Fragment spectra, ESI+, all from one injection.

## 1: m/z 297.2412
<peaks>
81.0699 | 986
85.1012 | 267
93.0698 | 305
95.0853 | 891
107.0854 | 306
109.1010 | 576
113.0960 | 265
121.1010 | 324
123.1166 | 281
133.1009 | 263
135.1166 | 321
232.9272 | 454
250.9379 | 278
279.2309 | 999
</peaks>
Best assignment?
The ion is C18H33O3+. Confidence 1.00. tR 4.1 min.
Annotated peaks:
81.0699 C6H9+
85.1012 C6H13+
93.0698 C7H9+
95.0853 C7H11+
107.0854 C8H11+
109.1010 C8H13+
113.0960 C7H13O+
121.1010 C9H13+
123.1166 C9H15+
133.1009 C10H13+
135.1166 C10H15+
279.2309 C18H31O2+ loss of H2O

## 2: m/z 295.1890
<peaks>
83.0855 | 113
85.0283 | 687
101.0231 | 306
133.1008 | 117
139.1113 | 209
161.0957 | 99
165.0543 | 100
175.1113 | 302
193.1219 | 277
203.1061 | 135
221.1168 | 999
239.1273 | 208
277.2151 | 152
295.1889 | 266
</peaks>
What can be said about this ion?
Likely formula C17H26O4 ([M+H]+, ion C17H27O4+). Confidence 0.86. tR 4.4 min.
Annotated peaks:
83.0855 C6H11+
85.0283 C4H5O2+
101.0231 C4H5O3+
133.1008 C10H13+
139.1113 C9H15O+
161.0957 C11H13O+
165.0543 C9H9O3+
175.1113 C12H15O+
193.1219 C12H17O2+
221.1168 C13H17O3+ loss of C4H10O
239.1273 C13H19O4+ loss of C4H8
295.1889 C17H27O4+ precursor

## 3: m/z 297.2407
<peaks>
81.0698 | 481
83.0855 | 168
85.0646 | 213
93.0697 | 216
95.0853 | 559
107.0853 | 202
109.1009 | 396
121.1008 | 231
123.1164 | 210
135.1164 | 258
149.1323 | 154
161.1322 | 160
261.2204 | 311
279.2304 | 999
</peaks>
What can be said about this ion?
The ion is C18H33O3+. Confidence 1.00. tR 4.5 min.
Annotated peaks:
81.0698 C6H9+
83.0855 C6H11+
85.0646 C5H9O+
93.0697 C7H9+
95.0853 C7H11+
107.0853 C8H11+
109.1009 C8H13+
121.1008 C9H13+
123.1164 C9H15+
135.1164 C10H15+
149.1323 C11H17+
161.1322 C12H17+
261.2204 C18H29O+ loss of 2 H2O
279.2304 C18H31O2+ loss of H2O

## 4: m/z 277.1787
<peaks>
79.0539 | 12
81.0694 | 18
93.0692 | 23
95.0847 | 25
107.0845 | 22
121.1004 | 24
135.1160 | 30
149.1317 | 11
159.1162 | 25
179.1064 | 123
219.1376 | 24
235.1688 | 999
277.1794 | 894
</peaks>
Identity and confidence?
The ion is C17H25O3+. Confidence 0.99. tR 4.1 min.
Annotated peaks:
179.1064 C11H15O2+ loss of C6H10O
235.1688 C15H23O2+ loss of C2H2O
277.1794 C17H25O3+ precursor

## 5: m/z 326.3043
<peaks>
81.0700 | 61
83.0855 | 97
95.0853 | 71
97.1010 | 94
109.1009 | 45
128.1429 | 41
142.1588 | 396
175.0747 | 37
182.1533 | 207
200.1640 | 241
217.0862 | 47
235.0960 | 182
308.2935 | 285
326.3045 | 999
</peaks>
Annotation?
The ion is C20H40NO2+. Confidence 1.00. tR 4.2 min.
Annotated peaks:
81.0700 C6H9+
83.0855 C6H11+
95.0853 C7H11+
97.1010 C7H13+
109.1009 C8H13+
128.1429 C8H18N+
142.1588 C9H20N+
182.1533 C11H20NO+
200.1640 C11H22NO2+
308.2935 C20H38NO+ loss of H2O
326.3045 C20H40NO2+ precursor

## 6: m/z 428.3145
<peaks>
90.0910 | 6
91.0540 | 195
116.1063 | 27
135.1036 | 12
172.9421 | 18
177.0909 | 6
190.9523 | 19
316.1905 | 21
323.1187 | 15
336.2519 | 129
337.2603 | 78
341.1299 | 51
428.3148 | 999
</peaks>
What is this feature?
The ion is C27H42NO3+. Confidence 1.00. tR 4.7 min.
Annotated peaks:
91.0540 C7H7+
116.1063 C6H14NO+
316.1905 C19H26NO3+
336.2519 C20H34NO3+ loss of C7H8
337.2603 C20H35NO3+•
428.3148 C27H42NO3+ precursor

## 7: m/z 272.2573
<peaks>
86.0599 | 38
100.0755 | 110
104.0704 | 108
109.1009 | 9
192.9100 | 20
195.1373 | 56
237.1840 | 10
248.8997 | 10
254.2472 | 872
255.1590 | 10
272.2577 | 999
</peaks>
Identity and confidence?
Likely formula C16H33NO2 ([M+H]+, ion C16H34NO2+). Confidence 0.79. tR 4.1 min.
Annotated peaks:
86.0599 C4H8NO+
100.0755 C5H10NO+
104.0704 C4H10NO2+
254.2472 C16H32NO+ loss of H2O
272.2577 C16H34NO2+ precursor
Chance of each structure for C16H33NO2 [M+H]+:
CCCCCCCCCCCCN1CCOC(O)C1 (in silico) (0.11)
not listed (0.89)

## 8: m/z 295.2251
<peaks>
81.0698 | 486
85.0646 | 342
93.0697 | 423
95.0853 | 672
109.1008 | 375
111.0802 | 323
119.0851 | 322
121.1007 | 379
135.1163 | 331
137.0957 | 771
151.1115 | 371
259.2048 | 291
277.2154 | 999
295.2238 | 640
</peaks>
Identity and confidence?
C18H30O3, [M+H]+: FA 18:3;O or an isomer (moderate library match). Only the carbons, unsaturation and extra oxygens of the chain are known. tR 4.3 min.
Annotated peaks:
81.0698 C6H9+
93.0697 C7H9+
95.0853 C7H11+
109.1008 C8H13+
111.0802 C7H11O+
119.0851 C9H11+
121.1007 C9H13+
135.1163 C10H15+
137.0957 C9H13O+
151.1115 C10H15O+
259.2048 C18H27O+ loss of 2 H2O
277.2154 C18H29O2+ loss of H2O
295.2238 C18H31O3+ precursor

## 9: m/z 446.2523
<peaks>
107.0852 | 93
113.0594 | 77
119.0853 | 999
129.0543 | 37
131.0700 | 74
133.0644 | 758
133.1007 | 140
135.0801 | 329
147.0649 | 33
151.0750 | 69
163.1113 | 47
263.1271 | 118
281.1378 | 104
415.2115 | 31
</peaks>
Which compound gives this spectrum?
Likely formula C25H32O6 ([M+NH4]+, ion C25H36NO6+). Confidence 0.96. tR 4.7 min.
Annotated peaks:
107.0852 C8H11+
113.0594 C6H9O2+
119.0853 C9H11+
131.0700 C6H11O3+
133.0644 C9H9O+
133.1007 C10H13+
135.0801 C9H11O+
151.0750 C9H11O2+
163.1113 C11H15O+
263.1271 C15H19O4+
281.1378 C15H21O5+
Chance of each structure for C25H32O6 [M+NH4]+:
Cc1ccc(C2OC3COC(c4ccc(C(C)C)cc4)OC3C(C(O)CO)O2)cc1C (0.19)
Cc1ccc(C2OCC3OC(c4ccc(C(C)C)cc4)OC(C(O)CO)C3O2)cc1C (0.10)
Cc1ccc(C2OC(C(O)CO)C3OC(c4ccc(C)c(C)c4)OC(C)C3O2)cc1C (0.05)
not listed (0.66)

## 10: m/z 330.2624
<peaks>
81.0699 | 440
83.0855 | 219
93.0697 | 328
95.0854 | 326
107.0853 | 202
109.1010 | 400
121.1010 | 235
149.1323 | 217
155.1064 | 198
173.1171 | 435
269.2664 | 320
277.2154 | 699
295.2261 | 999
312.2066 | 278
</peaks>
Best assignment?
Likely formula C18H32O4 ([M+NH4]+, ion C18H36NO4+). Confidence 0.94. tR 4.6 min.
Annotated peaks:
81.0699 C6H9+
83.0855 C6H11+
93.0697 C7H9+
95.0854 C7H11+
107.0853 C8H11+
109.1010 C8H13+
121.1010 C9H13+
149.1323 C11H17+
155.1064 C9H15O2+
173.1171 C9H17O3+
277.2154 C18H29O2+ loss of 2 H2O + NH3
295.2261 C18H31O3+ loss of H2O + NH3

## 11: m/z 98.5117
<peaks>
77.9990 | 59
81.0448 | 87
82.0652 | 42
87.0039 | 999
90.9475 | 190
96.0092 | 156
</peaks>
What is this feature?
Unknown. tR 4.7 min.

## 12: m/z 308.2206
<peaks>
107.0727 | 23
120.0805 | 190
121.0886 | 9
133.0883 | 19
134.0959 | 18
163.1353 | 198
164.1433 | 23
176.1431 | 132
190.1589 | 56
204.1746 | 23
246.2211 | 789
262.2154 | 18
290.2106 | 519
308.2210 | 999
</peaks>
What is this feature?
Likely formula C18H29NO3 ([M+H]+, ion C18H30NO3+). Confidence 0.86. tR 4.1 min.
Annotated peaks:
120.0805 C8H10N+
163.1353 C11H17N+•
176.1431 C12H18N+
190.1589 C13H20N+
246.2211 C17H28N+ loss of CH2O3
290.2106 C18H28NO2+ loss of H2O
308.2210 C18H30NO3+ precursor

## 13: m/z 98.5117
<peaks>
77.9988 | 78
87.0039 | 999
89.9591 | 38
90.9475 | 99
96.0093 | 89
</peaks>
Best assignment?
No annotation. tR 4.4 min.

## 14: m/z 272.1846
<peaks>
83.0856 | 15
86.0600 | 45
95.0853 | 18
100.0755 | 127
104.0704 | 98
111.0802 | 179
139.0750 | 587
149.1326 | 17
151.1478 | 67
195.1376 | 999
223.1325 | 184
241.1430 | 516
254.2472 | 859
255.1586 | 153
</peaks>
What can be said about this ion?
Likely formula C14H22O4 ([M+NH4]+, ion C14H26NO4+). Confidence 0.98. tR 4.1 min.
Annotated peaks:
111.0802 C7H11O+
139.0750 C8H11O2+
151.1478 C11H19+
195.1376 C12H19O2+ loss of C2H7NO2
223.1325 C13H19O3+ loss of CH7NO
241.1430 C13H21O4+ loss of CH5N
255.1586 C14H23O4+ loss of NH3

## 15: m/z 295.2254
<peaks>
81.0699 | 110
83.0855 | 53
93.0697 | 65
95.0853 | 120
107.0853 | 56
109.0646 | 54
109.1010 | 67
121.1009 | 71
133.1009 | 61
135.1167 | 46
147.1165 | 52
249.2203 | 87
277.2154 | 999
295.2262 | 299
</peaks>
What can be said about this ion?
The ion is C18H31O3+. Confidence 1.00. tR 4.8 min.
Annotated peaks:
81.0699 C6H9+
83.0855 C6H11+
93.0697 C7H9+
95.0853 C7H11+
107.0853 C8H11+
109.0646 C7H9O+
109.1010 C8H13+
121.1009 C9H13+
133.1009 C10H13+
135.1167 C10H15+
147.1165 C11H15+
249.2203 C17H29O+ loss of CH2O2
277.2154 C18H29O2+ loss of H2O
295.2262 C18H31O3+ precursor

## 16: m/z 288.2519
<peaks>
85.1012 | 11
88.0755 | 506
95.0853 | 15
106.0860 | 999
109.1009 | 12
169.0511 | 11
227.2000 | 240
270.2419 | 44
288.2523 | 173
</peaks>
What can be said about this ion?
Lauryl diethanolamide, CCCCCCCCCCCC(=O)N(CCO)CCO or a close isomer (C16H33NO3, [M+H]+). Class: Fatty Acyls. Confidence 0.99. tR 4.5 min.
Annotated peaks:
88.0755 C4H10NO+
106.0860 C4H12NO2+
227.2000 C14H27O2+ loss of C2H7NO
270.2419 C16H32NO2+ loss of H2O
288.2523 C16H34NO3+ precursor
Chance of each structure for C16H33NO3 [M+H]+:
Lauryl diethanolamide, CCCCCCCCCCCC(=O)N(CCO)CCO (0.16)
not listed (0.84)

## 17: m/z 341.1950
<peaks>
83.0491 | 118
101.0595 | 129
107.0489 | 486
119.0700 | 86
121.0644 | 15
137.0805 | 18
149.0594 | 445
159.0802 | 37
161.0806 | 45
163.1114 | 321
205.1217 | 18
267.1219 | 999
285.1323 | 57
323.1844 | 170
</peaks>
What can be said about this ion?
The ion is C18H29O6+. Confidence 1.00. tR 4.2 min.
Annotated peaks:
83.0491 C5H7O+
101.0595 C5H9O2+
107.0489 C7H7O+
119.0700 C5H11O3+
149.0594 C9H9O2+
161.0806 C7H13O4+
163.1114 C11H15O+
267.1219 C14H19O5+ loss of C4H10O
285.1323 C14H21O6+ loss of C4H8
323.1844 C18H27O5+ loss of H2O

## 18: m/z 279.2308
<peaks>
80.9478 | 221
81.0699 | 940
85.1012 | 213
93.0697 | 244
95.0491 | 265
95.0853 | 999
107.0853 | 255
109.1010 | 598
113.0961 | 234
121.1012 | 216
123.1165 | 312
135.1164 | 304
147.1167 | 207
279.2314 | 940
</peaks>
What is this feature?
C18H30O2, [M+H]+: FA 18:3 or an isomer (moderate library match). tR 4.1 min.
Annotated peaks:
81.0699 C6H9+
93.0697 C7H9+
95.0853 C7H11+
107.0853 C8H11+
109.1010 C8H13+
121.1012 C9H13+
123.1165 C9H15+
135.1164 C10H15+
147.1167 C11H15+
279.2314 C18H31O2+ precursor

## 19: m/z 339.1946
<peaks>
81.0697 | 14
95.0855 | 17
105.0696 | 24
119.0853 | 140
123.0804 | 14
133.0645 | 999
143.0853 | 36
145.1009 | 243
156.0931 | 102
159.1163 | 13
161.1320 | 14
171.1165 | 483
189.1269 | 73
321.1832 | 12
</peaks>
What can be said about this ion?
The ion is C22H27O3+. Confidence 1.00. tR 4.6 min.
Annotated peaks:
119.0853 C9H11+
133.0645 C9H9O+
145.1009 C11H13+
156.0931 C12H12+•
171.1165 C13H15+
189.1269 C13H17O+

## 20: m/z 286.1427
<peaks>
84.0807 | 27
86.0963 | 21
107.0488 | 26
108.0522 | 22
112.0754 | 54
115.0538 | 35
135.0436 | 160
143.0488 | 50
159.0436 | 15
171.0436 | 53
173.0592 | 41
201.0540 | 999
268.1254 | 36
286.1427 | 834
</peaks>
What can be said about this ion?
Level 2: Piperine | C17H19NO3 | [M+H]+ | C(=CC=CC(=O)N1CCCCC1)c1ccc2c(c1)OCO2 Isomers are not excluded. tR 4.3 min.
Annotated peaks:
84.0807 C5H10N+ tetrahydropyridinium (piperidine type)
86.0963 C5H12N+
112.0754 C6H10NO+
115.0538 C9H7+
135.0436 C8H7O2+
143.0488 C10H7O+
159.0436 C10H7O2+
171.0436 C11H7O2+
173.0592 C11H9O2+
201.0540 C12H9O3+ loss of C5H11N
286.1427 C17H20NO3+ precursor

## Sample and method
Organism or sample type: Homo sapiens
MS platform: Q Exactive
Study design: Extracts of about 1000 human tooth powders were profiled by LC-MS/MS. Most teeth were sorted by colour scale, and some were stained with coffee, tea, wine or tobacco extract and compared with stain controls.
Clinical group: no disease reported
Method: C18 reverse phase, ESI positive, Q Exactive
Material: tooth powder
Extract: methanol-water (1:1)
Data set: phase2 1000 teeth
Repository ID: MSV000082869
